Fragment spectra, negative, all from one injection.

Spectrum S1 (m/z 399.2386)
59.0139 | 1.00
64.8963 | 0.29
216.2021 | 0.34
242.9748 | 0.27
Ion formula C21H35O7-; adduct and structure open. Confidence 0.90. RT 36 s. CE 30.
Fragment ions: 59.0139 C2H3O2-

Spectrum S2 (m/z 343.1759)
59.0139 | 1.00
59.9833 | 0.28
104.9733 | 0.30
Ion formula C17H27O7-; adduct and structure open. Confidence 0.93. RT 37 s. CE 30.
Fragment ions: 59.0139 C2H3O2-

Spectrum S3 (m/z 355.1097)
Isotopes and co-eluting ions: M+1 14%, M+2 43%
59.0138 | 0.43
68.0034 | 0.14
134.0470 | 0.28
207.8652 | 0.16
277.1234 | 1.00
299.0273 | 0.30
Likely formula C13H24N2O5S ([M+Cl]-, ion C13H24ClN2O5S-). Likely class: Carboxylic acids and derivatives. This ion alone may not settle the call. Confidence 0.93. RT 38 s. CE 30.
Fragment ions: 277.1234 C11H21N2O4S- | 59.0138 C2H3O2-

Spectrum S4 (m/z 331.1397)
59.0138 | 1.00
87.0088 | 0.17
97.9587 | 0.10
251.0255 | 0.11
Ion formula C15H23O8-; adduct and structure open. Confidence 0.95. RT 38 s. CE 30.
Fragment ions: 87.0088 C3H3O3- | 59.0138 C2H3O2-

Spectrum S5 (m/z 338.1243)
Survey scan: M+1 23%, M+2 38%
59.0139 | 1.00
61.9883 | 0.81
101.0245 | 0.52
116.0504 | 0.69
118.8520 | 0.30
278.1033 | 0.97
Ion formula C16H20NO7-; adduct and structure open. Confidence 0.96. RT 40 s. CE 30.
Fragment ions: 278.1033 C14H16NO5- | 116.0504 C8H6N- | 101.0245 C4H5O3- | 59.0139 C2H3O2-

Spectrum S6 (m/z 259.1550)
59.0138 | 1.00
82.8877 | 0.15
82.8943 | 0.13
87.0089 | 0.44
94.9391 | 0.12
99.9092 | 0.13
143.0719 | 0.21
Ion formula C13H23O5-; adduct and structure open. Confidence 1.00. RT 41 s. CE 30.
Fragment ions: 143.0719 C7H11O3- | 87.0089 C3H3O3- | 59.0138 C2H3O2-

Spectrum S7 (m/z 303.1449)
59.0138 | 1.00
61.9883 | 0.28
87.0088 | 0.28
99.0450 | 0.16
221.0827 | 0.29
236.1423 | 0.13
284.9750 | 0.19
Ion formula C14H23O7-; adduct and structure open. Confidence 0.98. RT 42 s. CE 30.
Fragment ions: 221.0827 C12H13O4- | 99.0450 C5H7O2- | 87.0088 C3H3O3- | 59.0138 C2H3O2-

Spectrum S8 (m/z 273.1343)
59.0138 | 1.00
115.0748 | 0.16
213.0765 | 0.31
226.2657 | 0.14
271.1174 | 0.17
Ion formula C13H21O6-; adduct and structure open. Confidence 0.93. RT 44 s. CE 30.
Fragment ions: 213.0765 C10H13O5- | 59.0138 C2H3O2-

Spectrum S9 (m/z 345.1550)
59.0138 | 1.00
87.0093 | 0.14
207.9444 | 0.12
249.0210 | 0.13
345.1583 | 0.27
Ion formula C16H25O8-; adduct and structure open. Confidence 0.91. RT 44 s. CE 30.
Fragment ions: 345.1583 C16H25O8- precursor | 87.0093 C3H3O3- | 59.0138 C2H3O2-

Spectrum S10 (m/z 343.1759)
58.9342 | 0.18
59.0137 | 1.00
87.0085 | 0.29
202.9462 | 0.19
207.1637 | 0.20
Ion formula C17H27O7-; adduct and structure open. Confidence 0.96. RT 44 s. CE 30.
Fragment ions: 87.0085 C3H3O3- | 59.0137 C2H3O2-

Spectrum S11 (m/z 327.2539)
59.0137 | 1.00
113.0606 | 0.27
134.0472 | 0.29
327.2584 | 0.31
Ion formula C19H35O4-; adduct and structure open. Confidence 0.99. RT 45 s. CE 30.
Fragment ions: 113.0606 C6H9O2- | 59.0137 C2H3O2-

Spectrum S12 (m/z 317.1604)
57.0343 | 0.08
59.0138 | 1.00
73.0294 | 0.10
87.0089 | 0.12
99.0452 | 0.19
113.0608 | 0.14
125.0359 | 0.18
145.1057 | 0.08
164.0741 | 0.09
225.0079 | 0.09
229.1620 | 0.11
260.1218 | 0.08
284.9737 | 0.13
Ion formula C15H25O7-; adduct and structure open. Confidence 0.92. RT 45 s. CE 30.
Fragment ions: 113.0608 C6H9O2- | 99.0452 C5H7O2- | 87.0089 C3H3O3- | 73.0294 C3H5O2- | 59.0138 C2H3O2- | 57.0343 C3H5O-

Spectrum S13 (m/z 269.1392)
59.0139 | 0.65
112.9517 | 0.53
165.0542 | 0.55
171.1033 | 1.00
Ion formula C14H21O5-; adduct and structure open. Confidence 0.96. RT 46 s. CE 30.
Fragment ions: 171.1033 C9H15O3- | 59.0139 C2H3O2-

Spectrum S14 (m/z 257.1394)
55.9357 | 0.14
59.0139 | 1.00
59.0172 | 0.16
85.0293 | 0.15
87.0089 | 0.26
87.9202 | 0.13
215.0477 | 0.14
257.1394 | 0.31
Ion formula C13H21O5-; adduct and structure open. Confidence 0.99. RT 47 s. CE 30.
Fragment ions: 257.1394 C13H21O5- precursor | 87.0089 C3H3O3- | 85.0293 C4H5O2- | 59.0139 C2H3O2-

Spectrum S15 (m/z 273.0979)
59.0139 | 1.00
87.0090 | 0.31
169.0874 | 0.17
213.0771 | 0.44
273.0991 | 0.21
Ion formula C12H17O7-; adduct and structure open. Confidence 0.99. RT 49 s. CE 30.
Fragment ions: 273.0991 C12H17O7- precursor | 213.0771 C10H13O5- | 169.0874 C9H13O3- | 87.0090 C3H3O3- | 59.0139 C2H3O2-

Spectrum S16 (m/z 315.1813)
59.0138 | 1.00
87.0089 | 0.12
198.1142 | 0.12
Ion formula C16H27O6-; adduct and structure open. Confidence 0.92. RT 49 s. CE 30.
Fragment ions: 87.0089 C3H3O3- | 59.0138 C2H3O2-

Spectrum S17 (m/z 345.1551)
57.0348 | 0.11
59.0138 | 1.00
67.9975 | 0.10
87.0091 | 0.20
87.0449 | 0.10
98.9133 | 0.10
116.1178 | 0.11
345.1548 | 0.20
Ion formula C16H25O8-; adduct and structure open. Confidence 0.97. RT 50 s. CE 30.
Fragment ions: 345.1548 C16H25O8- precursor | 87.0449 C4H7O2- | 87.0091 C3H3O3- | 59.0138 C2H3O2- | 57.0348 C3H5O-

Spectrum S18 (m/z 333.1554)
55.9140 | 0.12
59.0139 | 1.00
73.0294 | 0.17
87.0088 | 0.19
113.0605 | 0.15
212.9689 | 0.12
Ion formula C15H25O8-; adduct and structure open. Confidence 0.94. RT 50 s. CE 30.
Fragment ions: 113.0605 C6H9O2- | 87.0088 C3H3O3- | 73.0294 C3H5O2- | 59.0139 C2H3O2-

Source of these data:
Species: Caenorhabditis elegans
Mass spectrometer: Thermo Orbitrap ID-X Tribrid
Sample metadata: medium: NGM plates with OP50, 51 mM NaCl; material: whole worms (day 1 adults); time: day 1 adult; genotype: wild type; method: negative mode lipidomics, C18; chromatography: Reversed phase; Thermo Accucore Vanquish C18+ UHPLC (100 x 2.1mm, 1.5um)
Title: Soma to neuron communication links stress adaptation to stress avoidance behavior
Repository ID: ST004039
